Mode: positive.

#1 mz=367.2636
strong (>30%): 93.0700 [C7H9+] 95.0856 [C7H11+] 105.0701 [C8H9+] 107.0856 [C8H11+] 109.1013 [C8H13+] 119.0857 [C9H11+] 121.1014 [C9H13+] 131.0857 [C10H11+] 133.1013 [C10H13+] 145.1014 [C11H13+] 157.1015 [C12H13+] 159.1172 [C12H15+] 161.0964 [C11H13O+] 173.1328 [C13H17+ loss of C12H18O2]
Annotation: Composition C25H35O2+; not identified further. Likely class: Prenol lipids. Confidence 0.97. RT = 5.9 min

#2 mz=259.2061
strong (>30%): 119.0857 [C9H11+ loss of C9H16O] 175.1484 [C13H19+ loss of C5H8O] 259.2061 [C18H27O+ precursor]
medium (5-30%): 85.0650 [C5H9O+ loss of C13H18] 107.0857 [C8H11+ loss of C10H16O] 123.1170 [C9H15+ loss of C9H12O] 133.1013 [C10H13+ loss of C8H14O] 135.0806 [C9H11O+ loss of C9H16] 145.1014 [C11H13+ loss of C7H14O] 159.1171 [C12H15+ loss of C6H12O] 161.1328 [C12H17+ loss of C6H10O] 171.1170 [C13H15+ loss of C5H12O] 185.1327 [C14H17+ loss of C4H10O] 201.1640 [C15H21+ loss of C3H6O]
Annotation: Composition C18H27O+; not identified further. Likely class: Prenol lipids. Confidence 1.00. RT = 6.5 min

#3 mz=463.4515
strong (>30%): 81.0702 [C6H9+] 83.0858 [C6H11+] 95.0857 [C7H11+] 97.1013 [C7H13+] 109.1014 [C8H13+]
medium (5-30%): 79.0545 [C6H7+] 111.1169 [C8H15+] 121.1013 [C9H13+] 123.1170 [C9H15+] 135.1170 [C10H15+] 137.1327 [C10H17+] 427.4303 [C31H55+ loss of 2 H2O] 445.4407 [C31H57O+ loss of H2O] 463.4513 [C31H59O2+ precursor]
Annotation: Composition C31H59O2+; not identified further. Confidence 0.95. RT = 5.9 min

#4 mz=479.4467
strong (>30%): 81.0702 [C6H9+] 83.0857 [C6H11+] 95.0857 [C7H11+] 109.1014 [C8H13+] 121.1014 [C9H13+] 123.1169 [C9H15+] 135.1169 [C10H15+] 425.4146 [C31H53+ loss of 3 H2O]
medium (5-30%): 79.0547 [C6H7+] 93.0702 [C7H9+] 97.0286 [C5H5O2+] 97.1014 [C7H13+] 107.0859 [C8H11+] 443.4259 [C31H55O+ loss of 2 H2O]
Annotation: Composition C31H59O3+; not identified further. Confidence 0.99. RT = 5.6 min

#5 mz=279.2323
strong (>30%): 81.0702 [C6H9+ loss of C12H22O2] 95.0857 [C7H11+ loss of C11H20O2] 109.1014 [C8H13+ loss of C10H18O2] 123.1170 [C9H15+ loss of C9H16O2] 279.2323 [C18H31O2+ precursor]
medium (5-30%): 79.0546 [C6H7+] 83.0858 [C6H11+ loss of C12H20O2] 93.0700 [C7H9+ loss of C11H22O2] 107.0857 [C8H11+ loss of C10H20O2] 121.1013 [C9H13+ loss of C9H18O2] 135.1169 [C10H15+ loss of C8H16O2] 137.1327 [C10H17+ loss of C8H14O2] 173.1328 261.2217 [C18H29O+ loss of H2O]
Annotation: FA 18:3, C18H30O2, [M+H]+ (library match). The chain is known only by its carbons and double bonds. Belongs to fatty acid. RT = 6.4 min

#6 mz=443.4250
strong (>30%): 81.0702 [C6H9+] 95.0857 [C7H11+] 109.1014 [C8H13+] 121.1014 [C9H13+] 135.1169 [C10H15+] 425.4138 [C31H53+ loss of H2O] 443.4256 [C31H55O+ precursor]
medium (5-30%): 79.0545 [C6H7+] 83.0857 [C6H11+] 93.0700 [C7H9+] 97.1012 [C7H13+] 105.0698 [C8H9+] 107.0857 [C8H11+] 123.1170 [C9H15+]
Annotation: The ion is best explained as C31H55O+. Possibly an in-source product of scan 4. RT = 5.7 min

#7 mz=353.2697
strong (>30%): 81.0701 [C6H9+] 95.0858 [C7H11+] 109.1014 [C8H13+] 121.1013 [C9H13+] 243.2110 [C18H27+ loss of C3H10O4] 261.2218 [C18H29O+ loss of C3H8O3]
medium (5-30%): 93.0702 [C7H9+] 107.0856 [C8H11+] 123.1171 [C9H15+] 135.1171 [C10H15+] 149.1330 [C11H17+] 159.1170 [C12H15+ loss of C9H22O4] 173.1331 [C13H17+ loss of C8H20O4] 353.2695 [C21H37O4+ precursor]
Annotation: Lipid MG 18:3 (C21H36O4, [M+H]+); chains and positions are not fixed. Confidence 0.92. RT = 5.7 min

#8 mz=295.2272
strong (>30%): 81.0701 [C6H9+] 90.9768 93.0699 [C7H9+] 151.1120 [C10H15O+ loss of C8H16O2] 277.2165 [C18H29O2+ loss of H2O]
medium (5-30%): 79.0544 [C6H7+] 81.0337 [C5H5O+] 95.0494 [C6H7O+] 95.0857 [C7H11+] 107.0856 [C8H11+ loss of C10H20O3] 109.1015 [C8H13+ loss of C10H18O3] 133.1012 [C10H13+ loss of C8H18O3] 147.1170 [C11H15+ loss of C7H16O3] 158.9645
Annotation: Composition C18H31O3+; not identified further. Confidence 1.00. RT = 5.3 min

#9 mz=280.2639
strong (>30%): 81.0702 [C6H9+ loss of C12H25NO] 83.0858 [C6H11+ loss of C12H23NO] 95.0857 [C7H11+ loss of C11H23NO] 97.1013 [C7H13+ loss of C11H21NO] 109.1014 [C8H13+ loss of C10H21NO] 121.1014 [C9H13+ loss of C9H21NO] 123.1170 [C9H15+ loss of C9H19NO] 133.1015 [C10H13+ loss of C8H21NO] 245.2268 [C18H29+ loss of H2O + NH3] 263.2372 [C18H31O+ loss of NH3] 280.2638 [C18H34NO+ precursor]
medium (5-30%): 119.0857 [C9H11+ loss of C9H23NO] 147.1170 [C11H15+ loss of C7H19NO] 161.1330
Annotation: Composition C18H34NO+; not identified further. Likely class: Fatty Acyls. Confidence 0.99. RT = 6.1 min

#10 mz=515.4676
strong (>30%): 81.0702 [C6H9+] 95.0857 [C7H11+] 97.1013 [C7H13+] 109.1014 [C8H13+] 121.1013 [C9H13+] 123.1170 [C9H15+] 461.4360 [C31H57O2+ loss of 3 H2O]
medium (5-30%): 83.0858 [C6H11+] 93.0701 [C7H9+] 107.0857 [C8H11+] 111.1170 [C8H15+] 135.1170 [C10H15+] 137.1326 [C10H17+] 149.1328 [C11H17+]
Annotation: Likely formula C31H62O5 ([M+H]+, ion C31H63O5+). Confidence 0.97. RT = 6.3 min.
Possible structures for C31H62O5 [M+H]+ (probability): 2-[2,2,3,3-tetrakis(2-hydroxyethyl)cyclohenicosyl]ethanol, OCCC1CCCCCCCCCCCCCCCCCCC(CCO)(CCO)C1(CCO)CCO (0.12); [2,2,3,3-tetrakis(hydroxymethyl)cyclohexacosyl]methanol, OCC1CCCCCCCCCCCCCCCCCCCCCCCC(CO)(CO)C1(CO)CO (0.06); something else (0.82)

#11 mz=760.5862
strong (>30%): 184.0736 [C5H15NO4P+]
medium (5-30%): 86.0968 [C5H12N+] 673.5347
weak (<5%): 124.9998 [C2H6O4P+]
Annotation: Lipid: PC 34:1 (C42H82NO8P, [M+H]+). RT = 6.0 min

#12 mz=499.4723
strong (>30%): 81.0701 [C6H9+] 83.0858 [C6H11+] 95.0857 [C7H11+] 97.1013 [C7H13+] 109.1013 [C8H13+] 123.1169 [C9H15+]
medium (5-30%): 111.1169 [C8H15+] 121.1013 [C9H13+] 135.1170 [C10H15+] 137.1326 [C10H17+] 149.1327 [C11H17+] 427.4311 [C31H55+ loss of H8O4] 445.4406 [C31H57O+ loss of 3 H2O] 463.4513 [C31H59O2+ loss of 2 H2O]
Annotation: Composition C31H63O4+; not identified further. Confidence 1.00. RT = 5.8 min

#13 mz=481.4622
strong (>30%): 81.0702 [C6H9+] 83.0858 [C6H11+] 95.0857 [C7H11+] 97.1013 [C7H13+] 109.1014 [C8H13+]
medium (5-30%): 93.0701 [C7H9+] 111.1170 [C8H15+] 121.1013 [C9H13+] 123.1169 [C9H15+] 135.1170 [C10H15+] 137.1326 [C10H17+] 149.1327 [C11H17+] 427.4303 [C31H55+ loss of 3 H2O] 445.4407 [C31H57O+ loss of 2 H2O]
Annotation: Composition C31H61O3+; not identified further. Confidence 0.99. RT = 5.8 min

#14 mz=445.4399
strong (>30%): 81.0702 [C6H9+] 95.0857 [C7H11+] 109.1014 [C8H13+] 121.1013 [C9H13+] 445.4409 [C31H57O+ precursor]
medium (5-30%): 83.0858 [C6H11+] 93.0701 [C7H9+] 97.1013 [C7H13+] 107.0857 [C8H11+] 111.1169 [C8H15+] 123.1169 [C9H15+] 135.1170 [C10H15+] 137.1327 [C10H17+] 427.4306 [C31H55+ loss of H2O]
Annotation: Ion formula probably C31H57O+. Confidence 0.83. Possibly an in-source product of scan 12. RT = 5.9 min

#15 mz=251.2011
strong (>30%): 81.0702 [C6H9+ loss of C10H18O2] 95.0856 [C7H11+ loss of C9H16O2] 109.1013 [C8H13+ loss of C8H14O2] 123.1167 [C9H15+ loss of C7H12O2] 251.2005 [C16H27O2+ precursor]
medium (5-30%): 79.0545 [C6H7+ loss of C10H20O2] 93.0702 [C7H9+ loss of C9H18O2] 107.0856 [C8H11+ loss of C8H16O2] 121.1013 [C9H13+ loss of C7H14O2] 135.1169 [C10H15+ loss of C6H12O2] 149.1325 [C11H17+ loss of C5H10O2] 159.1170 195.1378 [C12H19O2+ loss of C4H8] 215.1799 [C16H23+ loss of 2 H2O]
Annotation: Composition C16H27O2+; not identified further. Confidence 1.00. RT = 5.5 min

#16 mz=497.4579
strong (>30%): 81.0702 [C6H9+] 95.0857 [C7H11+] 109.1014 [C8H13+] 121.1014 [C9H13+] 123.1169 [C9H15+] 443.4252 [C31H55O+ loss of 3 H2O]
medium (5-30%): 83.0858 [C6H11+] 93.0700 [C7H9+] 97.1014 [C7H13+] 107.0858 [C8H11+] 135.1172 [C10H15+] 137.1329 [C10H17+] 149.1327 [C11H17+] 425.4136 [C31H53+ loss of H8O4]
Annotation: Composition C31H61O4+; not identified further. Confidence 0.99. RT = 5.6 min

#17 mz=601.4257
strong (>30%): 93.0701 [C7H9+] 105.0701 [C8H9+] 107.0857 [C8H11+] 109.1014 [C8H13+] 119.0857 [C9H11+] 121.1013 [C9H13+] 133.1013 [C10H13+] 135.1172 [C10H15+] 145.1013 [C11H13+] 157.1016 [C12H13+] 159.1168 [C12H15+]
medium (5-30%): 81.0701 [C6H9+] 95.0855 [C7H11+] 143.0854 [C11H11+]
Annotation: Composition C40H57O4+; not identified further. Likely class: Prenol lipids. Confidence 1.00. RT = 6.4 min

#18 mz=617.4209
strong (>30%): 109.1013 [C8H13+]
medium (5-30%): 93.0700 [C7H9+] 105.0700 [C8H9+] 107.0857 [C8H11+] 119.0858 [C9H11+] 121.1013 [C9H13+] 133.1012 [C10H13+] 135.0806 [C9H11O+] 145.1008 [C11H13+] 147.0805 [C10H11O+] 157.1013 [C12H13+] 167.1070 173.0957 [C12H13O+] 195.1169 [C15H15+]
Annotation: Level 3: related to the [M+H]+ ion of Fucoxanthin, CC(=O)OC1CC(C)(C)C(=C=CC(C)=CC=CC(C)=CC=CC=C(C)C=CC=C(C)C(=O)CC23OC2(C)CC(O)CC3(C)C)C(C)(O)C1, with -C2H2O (-42.0106 Da). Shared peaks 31, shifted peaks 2. That gives C40H56O5 ([M+H]+). Treat the relationship as a lead only. RT = 5.5 min

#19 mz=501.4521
strong (>30%): 81.0702 [C6H9+] 83.0858 [C6H11+] 95.0857 [C7H11+] 97.1013 [C7H13+] 109.1013 [C8H13+] 123.1170 [C9H15+] 447.4207 [C30H55O2+ loss of 3 H2O]
medium (5-30%): 111.1170 [C8H15+] 121.1012 [C9H13+] 125.1325 [C9H17+] 137.1325 [C10H17+] 151.1485 [C11H19+] 165.1638 [C12H21+] 429.4098 [C30H53O+ loss of H8O4]
Annotation: Likely formula C30H60O5 ([M+H]+, ion C30H61O5+). Confidence 0.98. RT = 6.4 min.
Possible structures for C30H60O5 [M+H]+ (probability): 15,28,30-trihydroxytriacontanoic acid, O=C(O)CCCCCCCCCCCCCC(O)CCCCCCCCCCCCC(O)CCO (0.06); 2-[2,2,3,3-tetrakis(2-hydroxyethyl)cycloicosyl]ethanol, OCCC1CCCCCCCCCCCCCCCCCC(CCO)(CCO)C1(CCO)CCO (0.04); something else (0.90)

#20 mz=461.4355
strong (>30%): 81.0702 [C6H9+] 95.0857 [C7H11+] 109.1014 [C8H13+] 121.1014 [C9H13+]
medium (5-30%): 83.0858 [C6H11+] 93.0701 [C7H9+] 97.1014 [C7H13+] 107.0857 [C8H11+] 123.1170 [C9H15+] 135.1170 [C10H15+] 137.1327 [C10H17+] 341.1795 425.4152 [C31H53+ loss of 2 H2O] 443.4251 [C31H55O+ loss of H2O]
Annotation: Composition C31H57O2+; not identified further. Confidence 0.99. RT = 5.7 min

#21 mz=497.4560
strong (>30%): 81.0702 [C6H9+] 95.0857 [C7H11+] 109.1012 [C8H13+] 121.1013 [C9H13+] 135.1169 [C10H15+] 443.4236 [C31H55O+ loss of 3 H2O] 461.4378
medium (5-30%): 83.0857 [C6H11+] 97.1013 [C7H13+] 107.0857 [C8H11+] 111.1169 [C8H15+] 123.1169 [C9H15+] 149.1327 [C11H17+] 425.4174
Annotation: Composition C31H61O4+; not identified further. Confidence 0.99. RT = 6.2 min

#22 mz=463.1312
strong (>30%): 223.0640 225.0433 299.0621 [C16H9F2N2O2+ loss of C7H13FOS]
medium (5-30%): 91.0575 [C4H11S+] 167.0556 227.0225 281.0506 283.0310 285.0099 297.0826 355.0704 359.0297 [C17H9F2N2O3S+ loss of C6H13F]
weak (<5%): 149.0450
Annotation: Composition C23H22F3N2O3S+; not identified further. Confidence 0.92. RT = 6.4 min

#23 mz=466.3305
strong (>30%): 294.3161 [C20H40N+ loss of C3H9O6P] 312.3267 [C20H42NO+ loss of C3H7O5P]
medium (5-30%): 84.0810 [C5H10N+] 155.0111 [C3H8O5P+] 392.2924 [C20H43NO4P+ loss of C3H6O2] 448.3196 [C23H47NO5P+ loss of H2O] 466.3301 [C23H49NO6P+ precursor]
Annotation: Likely formula C23H48NO6P ([M+H]+, ion C23H49NO6P+). Likely class: Glycerophospholipids. Confidence 0.97. RT = 5.6 min

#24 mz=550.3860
strong (>30%): 104.1071 [C5H14NO+] 184.0736 [C5H15NO4P+]
medium (5-30%): 86.0966 [C5H12N+] 124.9995 [C2H6O4P+] 236.1497 532.3785 [C28H55NO6P+ loss of H2O] 550.3889 [C28H57NO7P+ precursor]
Annotation: Level 3: LPC 20:1 | C28H56NO7P | [M+H]+. Double-bond position and branching are not determined. RT = 5.6 min

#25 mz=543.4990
strong (>30%): 81.0702 [C6H9+] 83.0858 [C6H11+] 95.0857 [C7H11+] 97.1014 [C7H13+] 109.1013 [C8H13+] 121.1013 [C9H13+] 123.1170 [C9H15+] 135.1169 [C10H15+] 453.4454 [C33H57+ loss of H10O5] 471.4572 [C33H59O+ loss of H8O4]
medium (5-30%): 93.0700 [C7H9+] 107.0856 [C8H11+] 111.1169 [C8H15+] 149.1324 [C11H17+]
Annotation: Likely formula C33H66O5 ([M+H]+, ion C33H67O5+). Confidence 0.99. RT = 6.6 min.
Possible structures for C33H66O5 [M+H]+ (probability): 2-[2,2,3,3-tetrakis(2-hydroxyethyl)cyclotricosyl]ethanol, OCCC1CCCCCCCCCCCCCCCCCCCCC(CCO)(CCO)C1(CCO)CCO (0.13); cyclotritriacontane-1,1,2,2,3-pentol, OC1CCCCCCCCCCCCCCCCCCCCCCCCCCCCCCC(O)(O)C1(O)O (0.10); [2,2,3,3-tetrakis(hydroxymethyl)cyclooctacosyl]methanol, OCC1CCCCCCCCCCCCCCCCCCCCCCCCCC(CO)(CO)C1(CO)CO (0.07); something else (0.70)

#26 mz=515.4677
strong (>30%): 81.0701 [C6H9+] 95.0856 [C7H11+] 97.1013 [C7H13+] 109.1014 [C8H13+] 121.1013 [C9H13+] 123.1169 [C9H15+] 135.1169 [C10H15+] 425.4146 [C31H53+ loss of H10O5] 443.4253 [C31H55O+ loss of H8O4]
medium (5-30%): 83.0858 [C6H11+] 93.0699 [C7H9+] 107.0856 [C8H11+] 137.1326 [C10H17+] 149.1327 [C11H17+]
Annotation: Likely formula C31H62O5 ([M+H]+, ion C31H63O5+). Confidence 0.98. RT = 5.7 min.
Possible structures for C31H62O5 [M+H]+ (probability): 2-[2,2,3,3-tetrakis(2-hydroxyethyl)cyclohenicosyl]ethanol, OCCC1CCCCCCCCCCCCCCCCCCC(CCO)(CCO)C1(CCO)CCO (0.12); [2,2,3,3-tetrakis(hydroxymethyl)cyclohexacosyl]methanol, OCC1CCCCCCCCCCCCCCCCCCCCCCCC(CO)(CO)C1(CO)CO (0.06); something else (0.82)

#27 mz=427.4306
strong (>30%): 95.0859 [C7H11+] 121.1014 [C9H13+] 427.4306 [C31H55+ precursor]
medium (5-30%): 81.0702 [C6H9+] 83.0857 [C6H11+] 93.0701 [C7H9+] 97.1018 [C7H13+] 105.0697 [C8H9+] 107.0858 [C8H11+] 109.1015 [C8H13+] 123.1170 [C9H15+] 135.1170 [C10H15+] 142.0370 219.2109 [C16H27+]
Annotation: Ion formula probably C31H55+. Another ion of the same compound would help confirm this. Confidence 0.80. RT = 5.9 min

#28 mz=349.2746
strong (>30%): 179.1433 [C12H19O+ loss of C10H18O2] 349.2743 [C22H37O3+ precursor]
medium (5-30%): 123.0807 [C8H11O+] 293.2112 [C18H29O3+ loss of C4H8]
weak (<5%): 109.0648 [C7H9O+] 331.2632 [C22H35O2+ loss of H2O]
Annotation: Composition C22H37O3+; not identified further. Confidence 1.00. RT = 5.7 min

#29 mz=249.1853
strong (>30%): 93.0701 [C7H9+ loss of C9H16O2] 189.1639 [C14H21+ loss of C2H4O2] 231.1746 [C16H23O+ loss of H2O] 249.1851 [C16H25O2+ precursor]
medium (5-30%): 79.0545 [C6H7+ loss of C10H18O2] 81.0701 [C6H9+ loss of C10H16O2] 95.0856 [C7H11+ loss of C9H14O2] 107.0856 [C8H11+ loss of C8H14O2] 119.0857 [C9H11+ loss of C7H14O2] 121.1013 [C9H13+ loss of C7H12O2] 133.1013 [C10H13+ loss of C6H12O2] 135.1170 [C10H15+ loss of C6H10O2] 147.1170 [C11H15+ loss of C5H10O2] 213.1640 [C16H21+ loss of 2 H2O]
Annotation: Composition C16H25O2+; not identified further. Confidence 1.00. RT = 5.3 min

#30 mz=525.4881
strong (>30%): 81.0702 [C6H9+] 83.0859 [C6H11+] 95.0857 [C7H11+] 97.1015 [C7H13+] 109.1016 [C8H13+] 121.1014 [C9H13+] 123.1170 [C9H15+] 135.1172 [C10H15+] 471.4561 [C33H59O+ loss of 3 H2O]
medium (5-30%): 79.0546 [C6H7+] 93.0703 [C7H9+] 107.0857 [C8H11+] 149.1331 [C11H17+] 453.4457 [C33H57+ loss of H8O4]
Annotation: Ion formula probably C33H65O4+. Confidence 0.80. RT = 6.5 min

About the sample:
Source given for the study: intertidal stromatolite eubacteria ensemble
Acquired on: Q Exactive
Preparation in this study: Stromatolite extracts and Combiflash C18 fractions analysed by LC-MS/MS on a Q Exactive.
Run details: flag: 1; material: stromatolite; setting: intertidal pool
Project: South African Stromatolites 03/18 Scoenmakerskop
